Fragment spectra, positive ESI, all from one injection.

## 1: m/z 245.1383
mz[55.0550]=254 C4H7+, mz[57.0343]=173 C3H5O+, mz[67.0549]=167 C5H7+, mz[81.0705]=113 C6H9+, mz[83.0861]=270 C6H11+, mz[97.1016]=941 C7H13+,
mz[107.0858]=246 C8H11+, mz[125.0962]=999 C8H13O+, mz[135.0805]=98 C9H11O+, mz[171.1015]=321 C9H15O3+ (loss of C3H6O2), mz[189.1121]=599 C9H17O4+ (loss of C3H4O), mz[211.1328]=154,
mz[227.1277]=261 C12H19O4+ (loss of H2O), mz[245.1382]=600 C12H21O5+ (precursor)
Interpretation: Ion formula C12H21O5+; adduct and structure open. Observed at 2.8 min.

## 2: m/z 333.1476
mz[86.0064]=170 C3H4NS+, mz[97.0110]=165 C5H5S+, mz[109.1014]=147 C8H13+, mz[137.0960]=384 C9H13O+, mz[154.1225]=178 C9H16NO+, mz[169.0680]=190 C9H13OS+,
mz[172.1331]=182 C9H18NO2+, mz[184.1331]=143 C10H18NO2+, mz[212.1102]=579 C11H18NOS+, mz[230.1207]=353 C11H20NO2S+, mz[230.1385]=333 C11H20NO4+, mz[240.1050]=197 C12H18NO2S+ (loss of C2H7NO3),
mz[298.1104]=246, mz[333.1475]=999 C14H25N2O5S+ (precursor)
Interpretation: Likely formula C14H24N2O5S ([M+H]+, ion C14H25N2O5S+). Class: Carboxylic acids and derivatives. Observed at 2.9 min.
Candidates for C14H24N2O5S [M+H]+, with the chance of each: O=C(O)CCCCCCCC1NC(C(=O)NCC(=O)O)CS1 (in silico): 0.17 | something else: 0.83

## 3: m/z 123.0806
mz[56.9656]=327, mz[67.0549]=67 C5H7+ (loss of C3H4O), mz[69.0342]=60 C4H5O+ (loss of C4H6), mz[70.0132]=270, mz[79.0184]=999 C5H3O+ (loss of C3H8), mz[81.0704]=191 C6H9+ (loss of C2H2O),
mz[83.0609]=46, mz[84.0450]=44, mz[88.0236]=467, mz[95.0859]=115 C7H11+ (loss of CO), mz[97.0289]=41, mz[100.0247]=95,
mz[123.0805]=377 C8H11O+ (precursor)
Interpretation: Likely formula C8H10O ([M+H]+, ion C8H11O+). Observed at 2.9 min.

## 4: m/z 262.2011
mz[85.0654]=187 C5H9O+, mz[99.0445]=186 C5H7O2+, mz[109.1015]=258 C8H13+, mz[123.0806]=217 C8H11O+, mz[125.0961]=152 C8H13O+, mz[133.1013]=127 C10H13+,
mz[151.1117]=224 C10H15O+, mz[153.0908]=102, mz[191.1431]=215 C13H19O+ (loss of H9NO3), mz[209.1535]=999 C13H21O2+ (loss of 2 H2O + NH3), mz[210.1569]=176, mz[218.1536]=191,
mz[227.1640]=519 C13H23O3+ (loss of H2O + NH3), mz[229.1429]=107
Interpretation: Likely formula C13H24O4 ([M+NH4]+, ion C13H28NO4+). Observed at 2.9 min.
Candidates for C13H24O4 [M+NH4]+, with the chance of each: CC(=O)CCC(O)C1(C)CCC(C(C)(C)O)O1: 0.11 | something else: 0.89

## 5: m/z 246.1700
mz[55.0550]=382 C4H7+, mz[83.0861]=305 C6H11+, mz[97.1016]=999 C7H13+, mz[98.1050]=476, mz[107.0859]=294 C8H11+, mz[124.0871]=251,
mz[125.0963]=905 C8H13O+, mz[126.0995]=526, mz[167.1066]=919 C10H15O2+ (loss of C2H9NO2), mz[171.1015]=296 C9H15O3+ (loss of C3H9NO), mz[189.1121]=562 C9H17O4+ (loss of C3H7N), mz[190.1154]=337,
mz[195.1016]=388, mz[213.1121]=366
Interpretation: Likely formula C12H20O4 ([M+NH4]+, ion C12H24NO4+). Observed at 2.9 min.

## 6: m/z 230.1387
mz[81.0704]=137 C6H9+, mz[90.0555]=101 C3H8NO2+, mz[95.0860]=233 C7H11+, mz[109.1015]=81 C8H13+, mz[111.0443]=74 C6H7O2+, mz[123.0806]=98 C8H11O+,
mz[139.1117]=100 C9H15O+ (loss of C2H5NO3), mz[141.0910]=999 C8H13O2+ (loss of C3H7NO2), mz[142.0945]=89, mz[149.0963]=106 C10H13O+ (loss of CH7NO3), mz[167.1066]=748 C10H15O2+ (loss of CH5NO2), mz[177.0910]=107 C11H13O2+ (loss of 2 H2O + NH3),
mz[195.1014]=116 C11H15O3+ (loss of H2O + NH3), mz[213.1120]=78 C11H17O4+ (loss of NH3)
Interpretation: Ion formula C11H20NO4+; adduct and structure open. Observed at 2.9 min.

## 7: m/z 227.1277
mz[55.0550]=133 C4H7+, mz[67.0549]=172 C5H7+, mz[79.0548]=88 C6H7+, mz[81.0704]=66 C6H9+, mz[83.0861]=100 C6H11+, mz[93.0703]=54 C7H9+,
mz[97.1016]=397 C7H13+, mz[107.0858]=139 C8H11+, mz[109.1015]=91 C8H13+, mz[125.0962]=495 C8H13O+, mz[135.0805]=71 C9H11O+ (loss of C3H8O3), mz[171.1015]=139 C9H15O3+ (loss of C3H4O),
mz[189.1120]=233 C9H17O4+ (loss of C3H2), mz[227.1276]=999 C12H19O4+ (precursor)
Interpretation: Ion formula C12H19O4+; adduct and structure open. Observed at 2.9 min.

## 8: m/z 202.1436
mz[71.0862]=115, mz[86.0606]=999 C4H8NO+, mz[87.0446]=75 C4H7O2+, mz[87.0639]=47, mz[99.0808]=62 C6H11O+, mz[104.0709]=194 C4H10NO2+ (loss of C6H10O)
Interpretation: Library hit: GABA-C6:0; C10H19NO3; [M+H]+; CCCCCC(=O)NCCCC(=O)O. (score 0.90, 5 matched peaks). Observed at 2.9 min.

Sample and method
Organism: Homo sapiens
Acquired on: Q Exactive
Study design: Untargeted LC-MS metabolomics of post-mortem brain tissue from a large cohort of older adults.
Material: brain tissue
Study: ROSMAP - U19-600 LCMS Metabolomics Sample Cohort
Tags: brain
MassIVE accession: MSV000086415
